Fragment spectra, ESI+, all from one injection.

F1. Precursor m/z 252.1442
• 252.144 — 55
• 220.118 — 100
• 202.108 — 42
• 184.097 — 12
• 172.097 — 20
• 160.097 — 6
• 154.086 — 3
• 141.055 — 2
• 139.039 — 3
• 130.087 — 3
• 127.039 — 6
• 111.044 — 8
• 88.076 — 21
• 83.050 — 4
Main product ions: 220.118 C9H18NO5+, 202.108 C9H16NO4+, 88.076 C4H10NO+. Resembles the [M+H]+ spectrum of a known compound (CC(CO)NC(C=O)C(O)C(O)C(O)CO, m/z 238.1285); the precursor differs by +CH2. Formula C10H21NO6, [M+H]+. Treat the relationship as a lead only. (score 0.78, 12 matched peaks). Observed at 37 s.

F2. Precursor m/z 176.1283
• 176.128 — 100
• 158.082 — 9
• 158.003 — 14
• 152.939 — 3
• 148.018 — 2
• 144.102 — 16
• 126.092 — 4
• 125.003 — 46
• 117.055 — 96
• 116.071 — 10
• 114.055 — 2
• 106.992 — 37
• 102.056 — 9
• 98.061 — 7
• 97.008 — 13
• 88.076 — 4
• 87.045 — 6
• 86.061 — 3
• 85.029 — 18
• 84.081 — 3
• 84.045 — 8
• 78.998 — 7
Main product ions: 117.055 C5H9O3+, 85.029 C4H5O2+. The ion is C8H18NO3+. Observed at 37 s.
Candidates for C8H18NO3 [M]+, with the chance of each: 0.30 [(2R)-2-hydroxy-4-methoxy-4-oxobutyl]-trimethylazanium, COC(=O)CC(O)C[N+](C)(C)C; 0.70 other

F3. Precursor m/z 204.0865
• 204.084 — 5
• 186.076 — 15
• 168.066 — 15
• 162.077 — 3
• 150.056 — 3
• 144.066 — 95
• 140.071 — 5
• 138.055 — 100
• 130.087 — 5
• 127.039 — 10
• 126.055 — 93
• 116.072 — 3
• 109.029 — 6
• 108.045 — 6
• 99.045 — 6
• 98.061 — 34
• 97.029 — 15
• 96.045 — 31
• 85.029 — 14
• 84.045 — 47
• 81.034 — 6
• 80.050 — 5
Fragments: 144.066 C6H10NO3+, 138.055 C7H8NO2+, 126.055 C6H8NO2+, 84.045 C4H6NO+. The ion is C8H14NO5+. Observed at 39 s.

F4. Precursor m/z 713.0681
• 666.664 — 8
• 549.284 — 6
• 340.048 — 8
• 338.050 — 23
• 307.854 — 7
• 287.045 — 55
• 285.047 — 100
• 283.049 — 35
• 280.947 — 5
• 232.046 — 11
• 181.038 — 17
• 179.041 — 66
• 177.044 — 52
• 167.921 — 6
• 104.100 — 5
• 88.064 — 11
Unassigned. Observed at 40 s.

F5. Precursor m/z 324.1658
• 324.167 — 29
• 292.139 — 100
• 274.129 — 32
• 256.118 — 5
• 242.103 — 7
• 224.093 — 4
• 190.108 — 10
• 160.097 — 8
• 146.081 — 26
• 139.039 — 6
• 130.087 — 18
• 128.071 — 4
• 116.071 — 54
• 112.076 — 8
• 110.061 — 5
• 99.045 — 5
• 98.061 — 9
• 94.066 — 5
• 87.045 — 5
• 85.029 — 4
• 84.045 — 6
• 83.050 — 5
Assigned ions: 292.139 C12H22NO7+, 274.129 C12H20NO6+, 190.108 C8H16NO4+, 146.081 C6H12NO3+, 130.087 C6H12NO2+, 116.071 C5H10NO2+. The ion is C13H26NO8+. Class: Organooxygen compounds. Observed at 45 s.

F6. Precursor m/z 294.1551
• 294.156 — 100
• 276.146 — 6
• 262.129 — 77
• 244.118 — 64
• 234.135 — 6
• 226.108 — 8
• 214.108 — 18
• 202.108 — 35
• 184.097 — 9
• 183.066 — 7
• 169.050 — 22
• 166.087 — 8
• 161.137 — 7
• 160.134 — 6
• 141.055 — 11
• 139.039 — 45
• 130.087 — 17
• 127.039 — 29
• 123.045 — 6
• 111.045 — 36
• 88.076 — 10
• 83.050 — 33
Peaks explained: 262.129 C11H20NO6+, 244.118 C11H18NO5+, 202.108 C9H16NO4+, 139.039 C7H7O3+, 111.045 C6H7O2+, 83.050 C5H7O+. Ion C12H24NO7+, likely [M+H]+ of C12H23NO7; structure open. Observed at 46 s.

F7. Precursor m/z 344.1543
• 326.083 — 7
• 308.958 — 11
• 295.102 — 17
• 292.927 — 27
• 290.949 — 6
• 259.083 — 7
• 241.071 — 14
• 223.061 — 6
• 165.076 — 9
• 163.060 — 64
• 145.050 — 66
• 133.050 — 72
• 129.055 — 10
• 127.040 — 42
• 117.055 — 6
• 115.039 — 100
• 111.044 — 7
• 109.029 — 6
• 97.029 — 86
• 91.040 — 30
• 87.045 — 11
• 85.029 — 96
Assigned ions: 163.060 C6H11O5+, 145.050 C6H9O4+, 133.050 C5H9O4+, 115.039 C5H7O3+, 97.029 C5H5O2+, 85.029 C4H5O2+. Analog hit: 3-Hexenylvicianoside | CCC=CCCOC1OC(COC2OCC(O)C(O)C2O)C(O)C(O)C1O | [M+NH4]+ | delta -68.0626 | -C5H8. So [M+NH4]+ of C12H22O10. The scaffold is a hypothesis. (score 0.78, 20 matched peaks). Observed at 46 s.

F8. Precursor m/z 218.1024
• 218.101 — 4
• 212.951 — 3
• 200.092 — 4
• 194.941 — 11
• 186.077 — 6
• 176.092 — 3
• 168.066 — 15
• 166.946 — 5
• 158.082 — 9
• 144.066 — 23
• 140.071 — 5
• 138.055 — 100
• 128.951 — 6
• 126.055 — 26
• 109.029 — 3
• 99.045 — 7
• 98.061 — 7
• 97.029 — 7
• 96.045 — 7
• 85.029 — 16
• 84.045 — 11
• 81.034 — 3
The ion is C9H16NO5+. Class: Organooxygen compounds. Observed at 47 s.

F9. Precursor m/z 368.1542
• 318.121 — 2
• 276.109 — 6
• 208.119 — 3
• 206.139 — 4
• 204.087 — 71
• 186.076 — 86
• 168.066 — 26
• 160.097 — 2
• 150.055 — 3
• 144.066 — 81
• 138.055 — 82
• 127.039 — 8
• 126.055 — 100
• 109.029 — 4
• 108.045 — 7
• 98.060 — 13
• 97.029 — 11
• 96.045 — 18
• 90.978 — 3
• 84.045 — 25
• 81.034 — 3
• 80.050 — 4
Assigned ions: 186.076 C8H12NO4+, 144.066 C6H10NO3+, 138.055 C7H8NO2+, 126.055 C6H8NO2+. Ion C14H26NO10+, likely [M+H]+ of C14H25NO10; structure open. Observed at 52 s.
Candidates for C14H25NO10 [M+H]+, with the chance of each: 0.19 CC(=O)NC1C(O)OC(CO)C(O)C1OC1OC(C)C(O)C(O)C1O; 0.07 alpha-Fucp-(1->4)-GlcpNAc, CC(=O)NC1C(O)OC(CO)C(OC2OC(C)C(O)C(O)C2O)C1O; 0.74 other

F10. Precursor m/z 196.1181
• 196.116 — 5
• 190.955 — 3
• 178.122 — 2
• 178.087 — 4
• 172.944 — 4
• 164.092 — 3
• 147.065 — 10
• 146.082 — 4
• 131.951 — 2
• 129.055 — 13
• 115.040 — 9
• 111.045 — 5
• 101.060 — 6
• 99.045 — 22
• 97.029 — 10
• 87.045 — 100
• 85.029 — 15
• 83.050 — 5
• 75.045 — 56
Main product ions: 99.045 C5H7O2+, 87.045 C4H7O2+, 85.029 C4H5O2+, 75.045 C3H7O2+. Ion C7H18NO5+, likely [M+NH4]+ of C7H14O5; structure open. Class: Organooxygen compounds. Observed at 52 s.
Candidates for C7H14O5 [M+NH4]+, with the chance of each: 0.04 2-(dimethoxymethyl)oxolane-3,4-diol, COC(OC)C1OCC(O)C1O; 0.03 5-(hydroxymethyl)-2,4-dimethoxyoxolan-3-ol, COC1OC(CO)C(OC)C1O; 0.03 2-(hydroxymethyl)-4,5-dimethoxyoxolan-3-ol, COC1OC(CO)C(O)C1OC; 0.90 other

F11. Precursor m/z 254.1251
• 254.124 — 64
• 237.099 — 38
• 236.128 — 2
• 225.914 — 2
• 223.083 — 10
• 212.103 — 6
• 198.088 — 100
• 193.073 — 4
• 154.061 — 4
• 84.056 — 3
Unassigned. Observed at 53 s.

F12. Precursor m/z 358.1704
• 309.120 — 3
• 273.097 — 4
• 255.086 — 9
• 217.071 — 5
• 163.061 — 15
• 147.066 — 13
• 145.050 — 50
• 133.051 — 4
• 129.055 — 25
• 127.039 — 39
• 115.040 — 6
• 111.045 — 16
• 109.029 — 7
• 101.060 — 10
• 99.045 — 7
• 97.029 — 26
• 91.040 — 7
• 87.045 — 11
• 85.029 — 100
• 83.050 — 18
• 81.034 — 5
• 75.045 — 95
Assigned ions: 145.050 C6H9O4+, 127.039 C6H7O3+, 85.029 C4H5O2+, 75.045 C3H7O2+. Ion C13H28NO10+, likely [M+NH4]+ of C13H24O10; structure open. Class: Organooxygen compounds. Observed at 54 s.

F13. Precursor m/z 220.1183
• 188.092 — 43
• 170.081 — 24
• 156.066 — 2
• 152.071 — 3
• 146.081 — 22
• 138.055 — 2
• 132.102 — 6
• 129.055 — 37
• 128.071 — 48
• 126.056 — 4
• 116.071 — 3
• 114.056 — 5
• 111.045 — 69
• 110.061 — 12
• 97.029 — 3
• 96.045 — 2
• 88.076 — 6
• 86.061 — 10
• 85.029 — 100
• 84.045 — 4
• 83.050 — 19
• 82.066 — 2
Assigned ions: 188.092 C8H14NO4+, 170.081 C8H12NO3+, 129.055 C6H9O3+, 128.071 C6H10NO2+, 111.045 C6H7O2+, 85.029 C4H5O2+. Ion C9H18NO5+, likely [M+H]+ of C9H17NO5; structure open. Class: Organooxygen compounds. Observed at 54 s.

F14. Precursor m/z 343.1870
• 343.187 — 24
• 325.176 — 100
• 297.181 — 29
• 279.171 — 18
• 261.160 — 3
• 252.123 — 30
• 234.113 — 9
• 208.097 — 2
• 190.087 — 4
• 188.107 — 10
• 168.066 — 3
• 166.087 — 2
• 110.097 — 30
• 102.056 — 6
Fragment formulas: 325.176 C16H25N2O5+, 252.123 C13H18NO4+. Ion formula probably C16H27N2O6+. Observed at 55 s.

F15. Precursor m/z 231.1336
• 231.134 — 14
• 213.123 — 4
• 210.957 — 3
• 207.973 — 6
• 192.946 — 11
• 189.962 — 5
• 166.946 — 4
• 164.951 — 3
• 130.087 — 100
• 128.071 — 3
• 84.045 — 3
Fragment formulas: 213.123 C10H17N2O3+, 130.087 C6H12NO2+. The ion is C10H19N2O4+. Class: Carboxylic acids and derivatives. Observed at 56 s.

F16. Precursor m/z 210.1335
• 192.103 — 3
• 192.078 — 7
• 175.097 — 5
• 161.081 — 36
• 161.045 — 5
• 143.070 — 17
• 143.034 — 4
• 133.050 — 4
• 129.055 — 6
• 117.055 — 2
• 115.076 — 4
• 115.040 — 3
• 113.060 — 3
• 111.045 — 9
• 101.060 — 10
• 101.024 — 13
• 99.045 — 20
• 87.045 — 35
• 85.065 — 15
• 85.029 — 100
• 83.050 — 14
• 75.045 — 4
Fragment formulas: 161.081 C7H13O4+, 99.045 C5H7O2+, 87.045 C4H7O2+, 85.029 C4H5O2+. Ion C8H20NO5+, likely [M+NH4]+ of C8H16O5; structure open. Class: Organooxygen compounds. Observed at 61 s.

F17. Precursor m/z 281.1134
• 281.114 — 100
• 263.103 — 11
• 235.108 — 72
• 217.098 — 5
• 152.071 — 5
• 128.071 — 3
Fragment formulas: 263.103 C13H15N2O4+, 235.108 C12H15N2O3+. Ion C13H17N2O5+, likely [M+H]+ of C13H16N2O5; structure open. Class: Carboxylic acids and derivatives. Observed at 62 s.

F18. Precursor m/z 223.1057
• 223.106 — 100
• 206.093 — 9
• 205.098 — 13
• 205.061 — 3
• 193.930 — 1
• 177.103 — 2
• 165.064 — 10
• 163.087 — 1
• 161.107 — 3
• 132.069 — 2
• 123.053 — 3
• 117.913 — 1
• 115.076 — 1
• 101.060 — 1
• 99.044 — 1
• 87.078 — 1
No confident match or formula. Observed at 64 s.

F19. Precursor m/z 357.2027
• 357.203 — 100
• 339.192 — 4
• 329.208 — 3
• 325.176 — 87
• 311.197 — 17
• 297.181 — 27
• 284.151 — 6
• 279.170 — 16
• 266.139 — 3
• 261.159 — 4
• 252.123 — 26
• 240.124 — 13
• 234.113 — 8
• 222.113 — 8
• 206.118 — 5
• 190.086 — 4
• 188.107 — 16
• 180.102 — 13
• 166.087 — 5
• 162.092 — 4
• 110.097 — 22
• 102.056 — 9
Main product ions: 325.176 C16H25N2O5+, 311.197 C16H27N2O4+, 297.181 C15H25N2O4+, 252.123 C13H18NO4+, 188.107 C12H14NO+, 110.097 C7H12N+. Ion formula probably C17H29N2O6+. Observed at 65 s.

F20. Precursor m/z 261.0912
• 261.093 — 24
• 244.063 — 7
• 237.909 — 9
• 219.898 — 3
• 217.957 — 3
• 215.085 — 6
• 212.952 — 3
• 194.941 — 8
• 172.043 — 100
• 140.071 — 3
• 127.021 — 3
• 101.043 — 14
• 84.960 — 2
Main product ions: 215.085 C9H15N2O2S+, 172.043 C7H10NO2S+, 101.043 C5H9S+. Ion C10H17N2O4S+, likely [M+H]+ of C10H16N2O4S; structure open. Class: Carboxylic acids and derivatives. Observed at 66 s.

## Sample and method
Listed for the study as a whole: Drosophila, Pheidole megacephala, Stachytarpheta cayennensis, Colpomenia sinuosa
MS platform: Q Exactive
Run details: method: C18 reverse phase, positive mode, Q Exactive; latitude and longitude as deposited: 21.63 N, 158.04 W; extract: methanol (100%); material: seawater dissolved organic matter
Study: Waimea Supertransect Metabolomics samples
